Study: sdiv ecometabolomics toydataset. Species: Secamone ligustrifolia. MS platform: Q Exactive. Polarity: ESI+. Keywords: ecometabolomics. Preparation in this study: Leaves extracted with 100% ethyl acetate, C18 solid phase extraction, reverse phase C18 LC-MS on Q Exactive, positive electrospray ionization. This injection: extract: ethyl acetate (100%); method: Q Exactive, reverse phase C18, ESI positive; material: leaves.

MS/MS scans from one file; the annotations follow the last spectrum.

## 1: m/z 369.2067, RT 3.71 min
mz:369.207 int:100 precursor; mz:351.196 int:14 C23H27O3+ loss of H2O; mz:333.185 int:7; mz:237.149 int:36 C14H21O3+ loss of C9H8O; mz:219.139 int:16 C14H19O2+ loss of C9H10O2; mz:165.091 int:27 C10H13O2+; mz:123.081 int:7 C8H11O+; mz:105.071 int:39 C8H9+; mz:95.086 int:9 C7H11+; mz:91.055 int:18 C7H7+
## 2: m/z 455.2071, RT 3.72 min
mz:455.207 int:96 precursor; mz:437.196 int:30 C26H29O6+ loss of H2O; mz:423.181 int:24 C25H27O6+ loss of CH4O; mz:405.171 int:48 C25H25O5+ loss of CH6O2; mz:387.156 int:26; mz:319.095 int:37; mz:291.124 int:22 C16H19O5+ loss of C10H12O2; mz:131.049 int:92 C9H7O+; mz:105.070 int:96 C8H9+; mz:91.055 int:100 C7H7+
## 3: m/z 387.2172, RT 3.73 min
mz:387.217 int:100 precursor; mz:239.128 int:17 C13H19O4+ loss of C10H12O; mz:237.149 int:14 C14H21O3+ loss of C9H10O2; mz:221.118 int:26 C13H17O3+ loss of C10H14O2; mz:213.149 int:30 C12H21O3+ loss of C11H10O2; mz:195.138 int:38 C12H19O2+ loss of C11H12O3; mz:175.076 int:87 C11H11O2+; mz:123.081 int:20 C8H11O+; mz:105.071 int:76 C8H9+; mz:91.055 int:24 C7H7+
## 4: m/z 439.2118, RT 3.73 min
mz:439.215 int:80 precursor; mz:421.201 int:30 C26H29O5+ loss of H2O; mz:407.186 int:37 C25H27O5+ loss of CH4O; mz:391.191 int:100 C25H27O4+ loss of CH4O2; mz:389.175 int:38 C25H25O4+ loss of CH6O2; mz:247.133 int:28; mz:217.123 int:52 C14H17O2+; mz:105.070 int:89 C8H9+; mz:91.055 int:46 C7H7+; mz:73.066 int:91 C4H9O+
## 5: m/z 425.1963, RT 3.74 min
mz:425.197 int:80 precursor; mz:407.187 int:29 C25H27O5+ loss of H2O; mz:383.186 int:72 C23H27O5+ loss of C2H2O; mz:365.177 int:17 C23H25O4+ loss of C2H4O2; mz:293.112 int:19; mz:277.105 int:25; mz:233.117 int:59 C14H17O3+ loss of C11H12O3; mz:179.071 int:18 C10H11O3+; mz:105.071 int:100 C8H9+; mz:91.055 int:36 C7H7+

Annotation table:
1 (369.2067): Ion formula probably C23H29O4+.
2 (455.2071): The ion is C26H31O7+.
3 (387.2172): Ion formula probably C23H31O5+.
4 (439.2118): Ion formula probably C26H31O6+.
5 (425.1963): The ion is C25H29O6+.
